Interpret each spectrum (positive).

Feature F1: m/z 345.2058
• 345.2056 (999) (precursor)
• 327.1956 (326) (C21H27O3+ (H2O lost))
• 313.1800 (488) (C20H25O3+ (CH4O lost))
• 299.2006 (250) (C20H27O2+ (CH2O2 lost))
• 295.1694 (230) (C20H23O2+ (CH6O2 lost))
• 289.1041 (348)
• 285.1851 (440) (C19H25O2+ (C2H4O2 lost))
• 285.1489 (176) (C18H21O3+ (C3H8O lost))
• 271.1696 (253) (C18H23O2+ (C3H6O2 lost))
• 267.1743 (295) (C19H23O+ (C2H6O3 lost))
• 253.1592 (199) (C18H21O+ (C3H8O3 lost))
• 225.1640 (194) (C17H21+ (C4H8O4 lost))
• 211.1476 (185) (C16H19+ (C5H10O4 lost))
• 211.1121 (200) (C15H15O+ (C6H14O3 lost))
• 185.1320 (185) (C14H17+ (C7H12O4 lost))
• 183.1162 (172) (C14H15+ (C7H14O4 lost))
• 171.1169 (248) (C13H15+ (C8H14O4 lost))
• 133.1009 (168) (C10H13+)
• 119.0857 (166) (C9H11+)
• 107.0854 (165) (C8H11+)
• 95.0855 (221) (C7H11+)
• 81.0702 (170) (C6H9+)
Call: Composition C21H29O4+; not identified further. Retention time: 354 s.

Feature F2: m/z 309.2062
• 309.2076 (109) (precursor)
• 277.1806 (49) (C17H25O3+ (CH4O lost))
• 253.1433 (185) (C14H21O4+ (C4H8 lost))
• 249.1848 (48) (C16H25O2+ (C2H4O2 lost))
• 221.1172 (996) (C13H17O3+ (C5H12O lost))
• 203.1065 (134)
• 193.1223 (176) (C12H17O2+ (C6H12O2 lost))
• 179.1067 (52) (C11H15O2+ (C7H14O2 lost))
• 175.1117 (362) (C12H15O+ (C6H14O3 lost))
• 165.0545 (100) (C9H9O3+ (C9H20O lost))
• 161.0960 (119) (C11H13O+ (C7H16O3 lost))
• 147.1167 (33)
• 137.0597 (41) (C8H9O2+ (C10H20O2 lost))
• 133.1012 (97) (C10H13+ (C8H16O4 lost))
• 121.1013 (41) (C9H13+ (C9H16O4 lost))
• 119.0854 (39)
• 115.0389 (941) (C5H7O3+ (C13H22O lost))
• 87.0441 (146) (C4H7O2+)
• 85.0285 (999) (C4H5O2+)
• 83.0856 (43) (C6H11+)
Call: Composition C18H29O4+; not identified further. Retention time: 354 s.

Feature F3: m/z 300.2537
• 300.2527 (42) (precursor)
• 268.2271 (999) (C16H30NO2+ (CH4O lost))
• 265.2163 (53) (C17H29O2+ (H2O + NH3 lost))
• 240.2321 (53) (C15H30NO+ (C2H4O2 lost))
• 223.2057 (77) (C15H27O+ (C2H7NO2 lost))
• 222.2217 (120) (C15H28N+ (C2H6O3 lost))
• 205.1951 (108) (C15H25+ (C2H9NO3 lost))
• 166.1590 (70) (C11H20N+ (C6H14O3 lost))
• 152.1434 (49) (C10H18N+ (C7H16O3 lost))
• 149.1325 (65) (C11H17+ (C6H17NO3 lost))
• 135.1167 (107) (C10H15+ (C7H19NO3 lost))
• 130.1590 (85) (C8H20N+ (C9H14O3 lost))
• 123.1168 (82) (C9H15+ (C8H19NO3 lost))
• 121.1011 (95) (C9H13+ (C8H21NO3 lost))
• 111.0805 (43) (C7H11O+ (C10H23NO2 lost))
• 109.1012 (118) (C8H13+ (C9H21NO3 lost))
• 107.0855 (50) (C8H11+ (C9H23NO3 lost))
• 97.1012 (57) (C7H13+)
• 95.0855 (135) (C7H11+)
• 93.0698 (44) (C7H9+)
• 83.0856 (87) (C6H11+)
• 81.0700 (121) (C6H9+)
Call: Composition C17H34NO3+; not identified further. Retention time: 354 s.

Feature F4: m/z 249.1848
• 249.1850 (999) (precursor)
• 193.1223 (733) (C12H17O2+ (C4H8 lost))
• 175.1116 (37) (C12H15O+ (C4H10O lost))
• 161.0961 (29)
• 137.0597 (116) (C8H9O2+ (C8H16 lost))
Call: Composition C16H25O2+; not identified further. Retention time: 355 s.

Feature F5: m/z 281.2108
• 281.2149 (285)
• 263.1434 (252)
• 253.1587 (451)
• 249.1851 (999) (C16H25O2+ (CH4O lost))
• 249.1486 (312)
• 221.1899 (343) (C15H25O+ (C2H4O2 lost))
• 205.1585 (234) (C14H21O+ (C3H8O2 lost))
• 203.1794 (244) (C15H23+ (C2H6O3 lost))
• 175.0755 (208)
• 165.0908 (223) (C10H13O2+ (C7H16O lost))
• 147.1166 (154) (C11H15+ (C6H14O3 lost))
• 137.0958 (159) (C9H13O+ (C8H16O2 lost))
• 133.1011 (181) (C10H13+ (C7H16O3 lost))
• 123.0805 (147) (C8H11O+ (C9H18O2 lost))
• 121.1010 (185) (C9H13+ (C8H16O3 lost))
• 119.0855 (178) (C9H11+ (C8H18O3 lost))
• 109.1013 (169) (C8H13+ (C9H16O3 lost))
• 107.0856 (162) (C8H11+ (C9H18O3 lost))
• 105.0699 (137) (C8H9+ (C9H20O3 lost))
• 95.0855 (267) (C7H11+ (C10H18O3 lost))
• 93.0700 (139) (C7H9+ (C10H20O3 lost))
• 81.0700 (191) (C6H9+)
Call: Composition C17H29O3+; not identified further. Retention time: 356 s.

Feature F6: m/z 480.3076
• 445.2558 (131)
• 431.2421 (192)
• 413.2288 (167)
• 385.2387 (103) (C20H36NO4P+•)
• 339.2893 (999) (C21H39O3+ (C2H8NO4P lost))
• 325.1790 (102)
• 175.1120 (105) (C12H15O+)
• 135.1170 (107) (C10H15+)
• 133.1011 (145) (C10H13+)
• 131.0858 (112) (C10H11+)
• 123.1169 (102) (C9H15+)
• 121.1012 (197) (C9H13+)
• 119.0855 (146) (C9H11+)
• 111.0804 (107) (C7H11O+)
• 109.1011 (202) (C8H13+)
• 107.0857 (185) (C8H11+)
• 104.1069 (195)
• 97.1013 (121) (C7H13+)
• 95.0853 (237) (C7H11+)
• 93.0699 (127) (C7H9+)
• 83.0857 (156) (C6H11+)
• 81.0701 (216) (C6H9+)
Call: Fragments are those of a lysophosphatidylethanolamine. Mass fits LPE 18:1, C23H46NO7P, as [M+H]+. Retention time: 357 s.

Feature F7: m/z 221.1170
• 221.1163 (600) (precursor)
• 203.1066 (200) (C13H15O2+ (H2O lost))
• 179.1066 (445) (C11H15O2+ (C2H2O lost))
• 175.1117 (283) (C12H15O+ (CH2O2 lost))
• 165.1279 (70) (C11H17O+ (C2O2 lost))
• 165.0912 (109) (C10H13O2+ (C3H4O lost))
• 165.0546 (508) (C9H9O3+ (C4H8 lost))
• 161.1324 (177)
• 161.0962 (999) (C11H13O+ (C2H4O2 lost))
• 151.0755 (74) (C9H11O2+ (C4H6O lost))
• 147.1168 (121) (C11H15+ (C2H2O3 lost))
• 137.0960 (98) (C9H13O+ (C4H4O2 lost))
• 137.0599 (112) (C8H9O2+ (C5H8O lost))
• 135.1168 (76) (C10H15+ (C3H2O3 lost))
• 133.1012 (123) (C10H13+ (C3H4O3 lost))
• 121.1012 (83) (C9H13+ (C4H4O3 lost))
• 119.0855 (159) (C9H11+ (C4H6O3 lost))
• 109.1012 (90) (C8H13+ (C5H4O3 lost))
• 107.0857 (69) (C8H11+ (C5H6O3 lost))
• 105.0698 (126) (C8H9+ (C5H8O3 lost))
• 95.0857 (71) (C7H11+ (C6H6O3 lost))
• 79.0544 (66) (C6H7+ (C7H10O3 lost))
Call: Composition C13H17O3+; not identified further. Co-elutes with F2, which gives this ion as a fragment: possibly formed in the source. Retention time: 357 s.

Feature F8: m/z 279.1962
• 279.1956 (74) (precursor)
• 247.1693 (999) (C16H23O2+ (CH4O lost))
• 219.1743 (81) (C15H23O+ (C2H4O2 lost))
• 219.0572 (188)
• 205.1223 (89) (C13H17O2+ (C4H10O lost))
• 201.1637 (252) (C15H21+ (C2H6O3 lost))
• 191.1066 (140) (C12H15O2+ (C5H12O lost))
• 173.1327 (33)
• 163.1116 (43) (C11H15O+ (C6H12O2 lost))
• 159.1169 (201) (C12H15+ (C5H12O3 lost))
• 145.1011 (217) (C11H13+ (C6H14O3 lost))
• 133.1012 (32)
• 131.0856 (42) (C10H11+ (C7H16O3 lost))
• 119.0855 (41) (C9H11+ (C8H16O3 lost))
• 107.0857 (31)
• 95.0855 (36)
Call: Composition C17H27O3+; not identified further. Retention time: 358 s.

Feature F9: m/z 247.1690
• 247.1694 (999) (precursor)
• 229.1592 (91) (C16H21O+ (H2O lost))
• 215.1435 (81) (C15H19O+ (CH4O lost))
• 215.1065 (186)
• 205.1220 (104) (C13H17O2+ (C3H6 lost))
• 201.1633 (140) (C15H21+ (CH2O2 lost))
• 191.1067 (147) (C12H15O2+ (C4H8 lost))
• 187.1485 (143) (C14H19+ (C2H4O2 lost))
• 187.1122 (131) (C13H15O+ (C3H8O lost))
• 173.1320 (173) (C13H17+ (C3H6O2 lost))
• 173.0966 (86) (C12H13O+ (C4H10O lost))
• 163.1117 (86) (C11H15O+ (C5H8O lost))
• 159.1170 (208) (C12H15+ (C4H8O2 lost))
• 145.1012 (273) (C11H13+ (C5H10O2 lost))
• 133.1015 (128) (C10H13+ (C6H10O2 lost))
• 131.0855 (88) (C10H11+ (C6H12O2 lost))
• 124.0869 (187)
• 119.0856 (110) (C9H11+ (C7H12O2 lost))
• 117.0546 (183)
• 103.0389 (99)
• 95.0856 (90) (C7H11+ (C9H12O2 lost))
• 89.0599 (120)
Call: Composition C16H23O2+; not identified further. Retention time: 358 s.

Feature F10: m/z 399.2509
• 399.2554 (54) (precursor)
• 299.1619 (365) (C12H28O6P+ (C6H12O lost))
• 296.2948 (304)
• 243.1007 (31)
• 199.0730 (999) (C6H16O5P+)
• 143.0104 (191) (C2H8O5P+)
• 124.9998 (59) (C2H6O4P+)
• 101.0961 (368) (C6H13O+)
• 98.9841 (177) (H4O4P+)
• 83.0857 (277) (C6H11+)
Call: Formula C18H39O7P, ion [M+H]+. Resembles Tri(butoxyethyl)phosphate (P(=O)(OCCOCCCC)(OCCOCCCC)OCCOCCCC) but not peak for peak; possibly an isomer. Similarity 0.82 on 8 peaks. Retention time: 359 s.

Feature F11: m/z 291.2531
• 273.1847 (34)
• 259.1695 (42)
• 151.0965 (290) (C6H15O4+ (C10H20 lost))
• 133.1006 (34)
• 133.0859 (175)
• 107.0703 (56) (C4H11O3+ (C12H24O lost))
• 89.0597 (999)
• 85.1013 (256) (C6H13+)
• 83.0855 (30)
Call: C16H35O4+; most likely C16H34O4 as [M+H]+. No structure assigned. Class: Organooxygen compounds. Retention time: 360 s.
Chance of each structure for C16H34O4 [M+H]+: 30% 2-[2-(2-decoxyethoxy)ethoxy]ethanol, CCCCCCCCCCOCCOCCOCCO; 16% 2-[2-[2-(8-methylnonoxy)ethoxy]ethoxy]ethanol, CC(C)CCCCCCCOCCOCCOCCO; 6% 2-[2-[2-(7-methylnonoxy)ethoxy]ethoxy]ethanol, CCC(C)CCCCCCOCCOCCOCCO; 6% 2-[2-[2-(3-methylnonoxy)ethoxy]ethoxy]ethanol, CCCCCCC(C)CCOCCOCCOCCO; 42% not listed

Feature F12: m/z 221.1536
• 221.1537 (999) (precursor)
• 203.1430 (136) (C14H19O+ (H2O lost))
• 193.1586 (474) (C13H21O+ (CO lost))
• 189.0909 (50)
• 185.1324 (53) (C14H17+ (2 H2O lost))
• 179.1430 (105) (C12H19O+ (C2H2O lost))
• 170.1088 (35)
• 165.0910 (428) (C10H13O2+ (C4H8 lost))
• 163.1117 (43) (C11H15O+ (C3H6O lost))
• 161.1323 (33) (C12H17+ (C2H4O2 lost))
• 153.0910 (361) (C9H13O2+ (C5H8 lost))
• 147.0804 (61) (C10H11O+ (C4H10O lost))
• 137.0960 (54) (C9H13O+ (C5H8O lost))
• 135.1167 (35) (C10H15+ (C4H6O2 lost))
• 135.0804 (40) (C9H11O+ (C5H10O lost))
• 133.1011 (28) (C10H13+ (C4H8O2 lost))
• 123.0803 (42) (C8H11O+ (C6H10O lost))
• 121.1012 (31) (C9H13+ (C5H8O2 lost))
• 119.0855 (81) (C9H11+ (C5H10O2 lost))
• 109.1011 (54) (C8H13+ (C6H8O2 lost))
• 107.0855 (130) (C8H11+ (C6H10O2 lost))
• 95.0855 (56) (C7H11+ (C7H10O2 lost))
Call: Composition C14H21O2+; not identified further. Retention time: 360 s.

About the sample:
Source given for the study: environmental samples
Instrument: Q Exactive
Material: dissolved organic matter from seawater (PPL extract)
Extract: solid phase extraction (PPL), methanol
Method: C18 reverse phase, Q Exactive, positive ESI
Dataset: Lab ETNP 2017 and 2018
Tags: DOM, marine metabolomes
MassIVE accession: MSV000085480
